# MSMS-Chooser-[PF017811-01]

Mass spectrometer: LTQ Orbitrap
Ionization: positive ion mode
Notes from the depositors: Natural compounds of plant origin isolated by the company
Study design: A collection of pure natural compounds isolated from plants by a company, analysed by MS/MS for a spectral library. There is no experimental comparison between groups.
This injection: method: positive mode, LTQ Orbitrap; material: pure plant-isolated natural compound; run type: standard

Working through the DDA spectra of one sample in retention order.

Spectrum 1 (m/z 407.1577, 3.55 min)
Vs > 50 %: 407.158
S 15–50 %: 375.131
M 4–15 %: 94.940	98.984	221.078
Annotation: Composition C21H24N2NaO5+; not identified further.
Peaks:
221.078 = C10H14NaO4+
375.131 = C20H20N2NaO4+ (loss of CH4O)
407.158 = precursor

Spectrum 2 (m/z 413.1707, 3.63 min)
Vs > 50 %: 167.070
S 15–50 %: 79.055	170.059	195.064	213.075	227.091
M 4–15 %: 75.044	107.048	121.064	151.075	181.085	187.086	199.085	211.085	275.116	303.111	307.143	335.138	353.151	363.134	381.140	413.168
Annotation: Likely formula C22H24N2O6 ([M+H]+, ion C22H25N2O6+).
Peaks:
75.044 = C3H7O2+
79.055 = C6H7+
107.048 = C7H7O+
121.064 = C8H9O+
151.075 = C9H11O2+
167.070 = C9H11O3+
170.059 = C11H8NO+
187.086 = C11H11N2O+
195.064 = C10H11O4+
213.075 = C10H13O5+
227.091 = C11H15O5+
275.116 = C18H15N2O+
303.111 = C19H15N2O2+
307.143 = C19H19N2O2+
335.138 = C20H19N2O3+ (loss of C2H6O3)
353.151 = C20H21N2O4+ (loss of C2H4O2)
363.134 = C21H19N2O4+ (loss of CH6O2)
413.168 = precursor

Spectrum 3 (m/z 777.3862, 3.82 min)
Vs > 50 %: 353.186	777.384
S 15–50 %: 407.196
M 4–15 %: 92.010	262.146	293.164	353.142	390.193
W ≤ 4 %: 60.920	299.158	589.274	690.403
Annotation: Unknown.
